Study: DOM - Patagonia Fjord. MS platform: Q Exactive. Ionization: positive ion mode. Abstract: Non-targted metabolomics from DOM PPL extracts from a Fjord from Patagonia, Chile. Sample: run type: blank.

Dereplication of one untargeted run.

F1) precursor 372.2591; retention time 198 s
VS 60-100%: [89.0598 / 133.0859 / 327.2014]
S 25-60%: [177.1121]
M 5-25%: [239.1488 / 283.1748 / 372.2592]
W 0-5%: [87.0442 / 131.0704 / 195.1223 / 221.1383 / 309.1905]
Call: Likely formula C16H34O8 ([M+NH4]+, ion C16H38NO8+). Likely class: Organooxygen compounds.
Peak formulas, by exact mass: 372.2592 C16H38NO8+ precursor; 327.2014 C14H31O8+ loss of C2H7N; 283.1748 C12H27O7+ loss of C4H11NO; 239.1488 C10H23O6+ loss of C6H15NO2; 177.1121 C8H17O4+ loss of C8H21NO4; 133.0859 C6H13O3+; 89.0598 C4H9O2+
Ranked candidates for C16H34O8 [M+NH4]+: CCOCCOCCOCCOCCOCCOCCOCCO 20%; other 80%

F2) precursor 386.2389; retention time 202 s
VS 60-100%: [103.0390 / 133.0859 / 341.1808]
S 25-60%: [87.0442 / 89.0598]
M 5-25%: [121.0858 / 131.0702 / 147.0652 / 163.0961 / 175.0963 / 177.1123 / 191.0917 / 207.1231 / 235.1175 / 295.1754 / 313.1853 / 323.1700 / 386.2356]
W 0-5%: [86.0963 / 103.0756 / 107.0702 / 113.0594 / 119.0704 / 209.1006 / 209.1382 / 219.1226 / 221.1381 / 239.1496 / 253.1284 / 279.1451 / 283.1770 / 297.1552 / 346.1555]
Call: Likely formula C16H32O9 ([M+NH4]+, ion C16H36NO9+).
Peak formulas, by exact mass: 386.2356 C16H36NO9+ precursor; 341.1808 C14H29O9+ loss of C2H7N; 323.1700 C14H27O8+ loss of C2H9NO; 313.1853 C13H29O8+ loss of C3H7NO; 295.1754 C13H27O7+ loss of C3H9NO2; 207.1231 C9H19O5+ loss of C7H17NO4; 191.0917 C8H15O5+ loss of C8H21NO4; 177.1123 C8H17O4+; 175.0963 C8H15O4+; 163.0961 C7H15O4+; 147.0652 C6H11O4+; 133.0859 C6H13O3+; 131.0702 C6H11O3+; 121.0858 C5H13O3+; 103.0756 C5H11O2+; 103.0390 C4H7O3+; 89.0598 C4H9O2+; 87.0442 C4H7O2+
Ranked candidates for C16H32O9 [M+NH4]+: CCOC(=O)COCCOCCOCCOCCOCCOCCO 14%; other 86%

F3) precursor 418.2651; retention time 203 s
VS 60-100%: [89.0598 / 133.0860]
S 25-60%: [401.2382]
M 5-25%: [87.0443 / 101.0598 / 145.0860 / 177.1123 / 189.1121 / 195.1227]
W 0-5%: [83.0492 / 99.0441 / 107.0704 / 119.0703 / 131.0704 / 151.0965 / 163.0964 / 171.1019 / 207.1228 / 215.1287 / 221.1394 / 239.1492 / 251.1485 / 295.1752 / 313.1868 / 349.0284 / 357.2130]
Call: Likely formula C17H36O10 ([M+NH4]+, ion C17H40NO10+). Likely class: Glycerolipids.
Peak formulas, by exact mass: 401.2382 C17H37O10+ loss of NH3; 239.1492 C10H23O6+ loss of C7H17NO4; 195.1227 C8H19O5+; 189.1121 C9H17O4+; 177.1123 C8H17O4+; 145.0860 C7H13O3+; 133.0860 C6H13O3+; 101.0598 C5H9O2+; 89.0598 C4H9O2+; 87.0443 C4H7O2+
Ranked candidates for C17H36O10 [M+NH4]+: OCCOCCOCCOCCOCCOCC(O)COCCOCCO (in silico) 8%; OCCOCCOCCOCCOCC(O)COCCOCCOCCO (in silico) 7%; other 85%

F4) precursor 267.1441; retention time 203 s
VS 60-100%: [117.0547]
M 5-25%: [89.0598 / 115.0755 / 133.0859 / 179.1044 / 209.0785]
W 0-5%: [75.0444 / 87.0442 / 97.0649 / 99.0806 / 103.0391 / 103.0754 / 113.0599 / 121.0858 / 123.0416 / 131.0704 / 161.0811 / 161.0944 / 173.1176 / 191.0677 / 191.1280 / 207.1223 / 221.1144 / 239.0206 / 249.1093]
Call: Likely formula C11H22O7 ([M+H]+, ion C11H23O7+). Likely class: Carboxylic acids and derivatives.
Peak formulas, by exact mass: 133.0859 C6H13O3+ loss of C5H10O4; 117.0547 C5H9O3+ loss of C6H14O4; 115.0755 C6H11O2+ loss of C5H12O5; 89.0598 C4H9O2+ loss of C7H14O5; 87.0442 C4H7O2+ loss of C7H16O5; 75.0444 C3H7O2+ loss of C8H16O5
Ranked candidates for C11H22O7 [M+H]+: COC(=O)COCCOCCOCCOCCO 37%; other 63%

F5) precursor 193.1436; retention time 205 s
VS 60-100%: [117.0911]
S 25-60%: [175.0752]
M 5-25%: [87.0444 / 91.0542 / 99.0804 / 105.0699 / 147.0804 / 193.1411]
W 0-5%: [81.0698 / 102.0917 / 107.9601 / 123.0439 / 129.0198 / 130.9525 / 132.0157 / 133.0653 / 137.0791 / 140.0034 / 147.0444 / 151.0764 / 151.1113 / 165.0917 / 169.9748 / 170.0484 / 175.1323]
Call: Likely formula C9H20O4 ([M+H]+, ion C9H21O4+).
Peak formulas, by exact mass: 117.0911 C6H13O2+ loss of C3H8O2; 105.0699 C8H9+ loss of CH12O4; 99.0804 C6H11O+ loss of C3H10O3; 91.0542 C7H7+ loss of C2H14O4; 87.0444 C4H7O2+ loss of C5H14O2

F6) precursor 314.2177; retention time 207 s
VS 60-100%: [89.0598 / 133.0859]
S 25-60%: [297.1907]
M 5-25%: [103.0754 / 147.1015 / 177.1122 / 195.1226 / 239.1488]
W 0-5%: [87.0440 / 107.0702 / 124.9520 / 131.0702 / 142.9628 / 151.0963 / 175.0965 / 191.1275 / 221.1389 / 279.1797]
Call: Likely formula C13H28O7 ([M+NH4]+, ion C13H32NO7+). Likely class: Organooxygen compounds.
Peak formulas, by exact mass: 297.1907 C13H29O7+ loss of NH3; 239.1488 C10H23O6+ loss of C3H9NO; 195.1226 C8H19O5+ loss of C5H13NO2; 147.1015 C7H15O3+ loss of C6H17NO4; 133.0859 C6H13O3+ loss of C7H19NO4; 103.0754 C5H11O2+; 89.0598 C4H9O2+; 87.0440 C4H7O2+
Ranked candidates for C13H28O7 [M+NH4]+: hexaethylene glycol monomethyl ether, COCCOCCOCCOCCOCCOCCO 30%; OCCCOCCOCCOCCOCCOCCO 25%; CC(O)COCCOCCOCCOCCOCCO 7%; other 38%

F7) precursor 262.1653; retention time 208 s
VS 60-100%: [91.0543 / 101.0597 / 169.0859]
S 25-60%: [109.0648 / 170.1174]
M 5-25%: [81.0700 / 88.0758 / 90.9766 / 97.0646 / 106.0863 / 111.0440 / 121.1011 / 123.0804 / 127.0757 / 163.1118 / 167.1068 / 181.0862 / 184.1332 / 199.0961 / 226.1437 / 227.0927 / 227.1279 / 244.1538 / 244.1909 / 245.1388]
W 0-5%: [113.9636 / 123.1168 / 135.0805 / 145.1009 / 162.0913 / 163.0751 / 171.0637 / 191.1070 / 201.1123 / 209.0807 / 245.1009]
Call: The ion is C12H24NO5+.
Peak formulas, by exact mass: 245.1388 C12H21O5+ loss of NH3; 244.1538 C12H22NO4+ loss of H2O; 227.1279 C12H19O4+ loss of H2O + NH3; 226.1437 C12H20NO3+ loss of 2 H2O; 201.1123 C10H17O4+ loss of C2H7NO; 199.0961 C10H15O4+ loss of C2H9NO; 184.1332 C10H18NO2+ loss of C2H6O3; 181.0862 C10H13O3+ loss of C2H11NO2; 170.1174 C9H16NO2+ loss of C3H8O3; 169.0859 C9H13O3+ loss of C3H11NO2; 167.1068 C10H15O2+ loss of C2H9NO3; 163.1118 C11H15O+ loss of CH9NO4; 127.0757 C7H11O2+ loss of C5H13NO3; 123.1168 C9H15+ loss of C3H9NO5; 123.0804 C8H11O+ loss of C4H13NO4; 121.1011 C9H13+ loss of C3H11NO5; 111.0440 C6H7O2+ loss of C6H17NO3; 109.0648 C7H9O+ loss of C5H15NO4; 101.0597 C5H9O2+ loss of C7H15NO3; 97.0646 C6H9O+ loss of C6H15NO4; 91.0543 C7H7+ loss of C5H17NO5; 81.0700 C6H9+ loss of C6H15NO5

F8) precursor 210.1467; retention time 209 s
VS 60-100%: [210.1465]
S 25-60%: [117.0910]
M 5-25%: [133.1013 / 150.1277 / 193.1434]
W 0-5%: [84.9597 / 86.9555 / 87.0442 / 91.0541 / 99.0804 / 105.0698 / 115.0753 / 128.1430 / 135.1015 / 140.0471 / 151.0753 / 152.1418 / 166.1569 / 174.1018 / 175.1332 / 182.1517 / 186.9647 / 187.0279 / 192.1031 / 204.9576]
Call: Likely formula C10H21NO2 ([M+Na]+, ion C10H21NNaO2+). Likely class: Carboxylic acids and derivatives. Another ion of the same compound would help confirm this.
Peak formulas, by exact mass: 210.1465 C10H21NNaO2+ precursor; 150.1277 C10H16N+ loss of H5NaO2; 133.1013 C10H13+ loss of H8NNaO2; 117.0910 C6H13O2+ loss of C4H8NNa; 105.0698 C8H9+ loss of C2H12NNaO2; 99.0804 C6H11O+ loss of C4H10NNaO

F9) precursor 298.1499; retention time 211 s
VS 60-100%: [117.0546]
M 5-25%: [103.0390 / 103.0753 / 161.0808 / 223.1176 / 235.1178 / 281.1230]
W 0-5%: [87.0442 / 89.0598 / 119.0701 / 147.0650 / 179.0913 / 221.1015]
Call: The ion is C11H24NO8+. Likely class: Carboxylic acids and derivatives.
Peak formulas, by exact mass: 281.1230 C11H21O8+ loss of NH3; 235.1178 C10H19O6+ loss of CH5NO2; 223.1176 C9H19O6+ loss of C2H5NO2; 161.0808 C7H13O4+ loss of C4H11NO4; 117.0546 C5H9O3+ loss of C6H15NO5; 103.0753 C5H11O2+ loss of C6H13NO6; 103.0390 C4H7O3+ loss of C7H17NO5

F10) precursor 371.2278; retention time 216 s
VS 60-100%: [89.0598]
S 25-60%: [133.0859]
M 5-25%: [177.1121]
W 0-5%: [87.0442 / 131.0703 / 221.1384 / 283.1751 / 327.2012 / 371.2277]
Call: The ion is C16H35O9+. Likely class: Organooxygen compounds.
Peak formulas, by exact mass: 371.2277 C16H35O9+ precursor; 177.1121 C8H17O4+ loss of C8H18O5; 133.0859 C6H13O3+; 89.0598 C4H9O2+; 87.0442 C4H7O2+

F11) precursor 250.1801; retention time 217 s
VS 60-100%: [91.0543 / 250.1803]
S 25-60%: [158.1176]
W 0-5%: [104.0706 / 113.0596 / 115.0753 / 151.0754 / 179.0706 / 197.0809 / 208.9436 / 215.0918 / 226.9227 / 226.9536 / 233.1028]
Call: Likely formula C15H24NO2 ([M]+, ion C15H24NO2+).
Peak formulas, by exact mass: 250.1803 C15H24NO2+ precursor; 158.1176 C8H16NO2+ loss of C7H8; 91.0543 C7H7+ loss of C8H17NO2
Ranked candidates: C[N+](C)(CCCCCC(=O)O)Cc1ccccc1 as [M]+ (in silico) 21%; 8-(benzylamino)octanoic acid, O=C(O)CCCCCCCNCc1ccccc1 as [M+H]+ 3%; other 76%

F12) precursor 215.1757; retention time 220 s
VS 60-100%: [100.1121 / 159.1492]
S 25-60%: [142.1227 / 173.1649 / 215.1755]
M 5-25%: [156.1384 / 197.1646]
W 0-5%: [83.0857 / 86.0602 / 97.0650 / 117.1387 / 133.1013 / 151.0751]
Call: The ion is C11H23N2O2+.
Peak formulas, by exact mass: 215.1755 C11H23N2O2+ precursor; 197.1646 C11H21N2O+ loss of H2O; 173.1649 C9H21N2O+ loss of C2H2O; 159.1492 C8H19N2O+ loss of C3H4O; 156.1384 C9H18NO+ loss of C2H5NO; 142.1227 C8H16NO+ loss of C3H7NO; 100.1121 C6H14N+ loss of C5H9NO2; 83.0857 C6H11+ loss of C5H12N2O2

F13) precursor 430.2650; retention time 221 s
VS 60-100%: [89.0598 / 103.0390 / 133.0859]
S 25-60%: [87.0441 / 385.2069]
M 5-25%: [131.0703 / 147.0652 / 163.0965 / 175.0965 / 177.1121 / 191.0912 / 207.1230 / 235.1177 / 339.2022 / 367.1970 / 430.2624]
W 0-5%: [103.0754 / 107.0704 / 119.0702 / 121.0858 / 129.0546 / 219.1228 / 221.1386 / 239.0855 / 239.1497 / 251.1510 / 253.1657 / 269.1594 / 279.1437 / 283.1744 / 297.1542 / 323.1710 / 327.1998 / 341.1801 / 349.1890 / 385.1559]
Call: Likely formula C18H36O10 ([M+NH4]+, ion C18H40NO10+).
Peak formulas, by exact mass: 430.2624 C18H40NO10+ precursor; 385.2069 C16H33O10+ loss of C2H7N; 367.1970 C16H31O9+ loss of C2H9NO; 339.2022 C15H31O8+ loss of C3H9NO2; 235.1177 C10H19O6+ loss of C8H21NO4; 207.1230 C9H19O5+; 191.0912 C8H15O5+; 177.1121 C8H17O4+; 175.0965 C8H15O4+; 163.0965 C7H15O4+; 147.0652 C6H11O4+; 133.0859 C6H13O3+; 131.0703 C6H11O3+; 103.0390 C4H7O3+; 89.0598 C4H9O2+; 87.0441 C4H7O2+
Ranked candidates for C18H36O10 [M+NH4]+: CCOC(=O)COCCOCCOCCOCCOCCOCCOCCO 35%; COC(=O)CCOCCOCCOCCOCCOCCOCCOCCO 13%; other 52%

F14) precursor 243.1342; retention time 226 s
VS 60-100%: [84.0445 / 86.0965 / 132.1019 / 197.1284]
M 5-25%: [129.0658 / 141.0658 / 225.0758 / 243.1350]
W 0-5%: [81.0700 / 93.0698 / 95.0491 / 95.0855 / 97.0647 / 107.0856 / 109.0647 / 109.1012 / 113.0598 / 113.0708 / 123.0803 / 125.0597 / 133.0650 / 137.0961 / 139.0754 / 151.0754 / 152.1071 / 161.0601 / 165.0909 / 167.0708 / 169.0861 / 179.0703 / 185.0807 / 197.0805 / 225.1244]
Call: Likely formula C11H18N2O4 ([M+H]+, ion C11H19N2O4+). Likely class: Carboxylic acids and derivatives.
Peak formulas, by exact mass: 243.1350 C11H19N2O4+ precursor; 197.1284 C10H17N2O2+ loss of CH2O2; 141.0658 C6H9N2O2+ loss of C5H10O2; 132.1019 C6H14NO2+ loss of C5H5NO2; 129.0658 C5H9N2O2+ loss of C6H10O2; 86.0965 C5H12N+ loss of C6H7NO4; 84.0445 C4H6NO+ loss of C7H13NO3
Ranked candidates for C11H18N2O4 [M+H]+: 3-(5-butan-2-yl-3,6-dioxopiperazin-2-yl)propanoic acid, CCC(C)C1NC(=O)C(CCC(=O)O)NC1=O 7%; PyroglutamylIsoleucine, CCC(C)C(NC(=O)C1CCC(=O)N1)C(=O)O 6%; Pyroglutamylleucine, CC(C)CC(NC(=O)C1CCC(=O)N1)C(=O)O 5%; other 82%

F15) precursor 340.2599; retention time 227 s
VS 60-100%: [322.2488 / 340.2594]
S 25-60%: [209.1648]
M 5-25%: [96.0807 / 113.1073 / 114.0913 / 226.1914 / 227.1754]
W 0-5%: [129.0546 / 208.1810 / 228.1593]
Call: The ion is C18H34N3O3+. Likely class: Lactams.
Peak formulas, by exact mass: 340.2594 C18H34N3O3+ precursor; 322.2488 C18H32N3O2+ loss of H2O; 227.1754 C12H23N2O2+ loss of C6H11NO; 226.1914 C12H24N3O+ loss of C6H10O2; 209.1648 C12H21N2O+ loss of C6H13NO2; 114.0913 C6H12NO+; 113.1073 C6H13N2+; 96.0807 C6H10N+

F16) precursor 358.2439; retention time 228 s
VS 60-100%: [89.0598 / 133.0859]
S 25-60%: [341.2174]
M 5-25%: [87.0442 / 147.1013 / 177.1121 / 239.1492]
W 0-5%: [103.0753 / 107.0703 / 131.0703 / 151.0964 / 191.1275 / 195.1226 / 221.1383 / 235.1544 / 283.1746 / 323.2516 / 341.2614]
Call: Likely formula C15H32O8 ([M+NH4]+, ion C15H36NO8+). Likely class: Organooxygen compounds.
Peak formulas, by exact mass: 341.2174 C15H33O8+ loss of NH3; 239.1492 C10H23O6+ loss of C5H13NO2; 195.1226 C8H19O5+ loss of C7H17NO3; 191.1275 C9H19O4+ loss of C6H17NO4; 177.1121 C8H17O4+ loss of C7H19NO4; 147.1013 C7H15O3+; 133.0859 C6H13O3+; 89.0598 C4H9O2+; 87.0442 C4H7O2+
Ranked candidates for C15H32O8 [M+NH4]+: COCCOCCOCCOCCOCCOCCOCCO 30%; OCCCOCCOCCOCCOCCOCCOCCO 19%; CC(O)COCCOCCOCCOCCOCCOCCO 17%; CC(CO)OCCOCCOCCOCCOCCOCCO (in silico) 3%; other 31%

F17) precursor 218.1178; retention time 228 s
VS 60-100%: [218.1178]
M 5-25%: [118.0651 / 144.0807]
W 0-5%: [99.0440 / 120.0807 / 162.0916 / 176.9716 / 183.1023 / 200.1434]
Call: Likely formula C13H15NO2 ([M+H]+, ion C13H16NO2+).
Peak formulas, by exact mass: 218.1178 C13H16NO2+ precursor; 162.0916 C10H12NO+ loss of C3H4O; 144.0807 C10H10N+ loss of C3H6O2; 118.0651 C8H8N+ loss of C5H8O2; 99.0440 C5H7O2+ loss of C8H9N

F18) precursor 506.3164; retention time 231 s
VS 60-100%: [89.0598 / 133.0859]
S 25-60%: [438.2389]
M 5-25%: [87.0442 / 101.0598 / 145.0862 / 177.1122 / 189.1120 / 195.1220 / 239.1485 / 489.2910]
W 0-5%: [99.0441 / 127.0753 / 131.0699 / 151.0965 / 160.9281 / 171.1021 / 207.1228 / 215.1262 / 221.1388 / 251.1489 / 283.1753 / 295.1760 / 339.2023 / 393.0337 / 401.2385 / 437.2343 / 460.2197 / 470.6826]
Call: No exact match. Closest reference: undecaethylene glycol, OCCOCCOCCOCCOCCOCCOCCOCCOCCOCCOCCO ([M+NH4]+ 520.3328), shifted by -14.0157 (-CH2). That gives C21H44O12 ([M+NH4]+). Treat the relationship as a lead only.
Peak formulas, by exact mass: 489.2910 C21H45O12+ loss of NH3; 221.1388 C10H21O5+; 207.1228 C9H19O5+; 177.1122 C8H17O4+; 133.0859 C6H13O3+; 131.0699 C6H11O3+; 89.0598 C4H9O2+; 87.0442 C4H7O2+
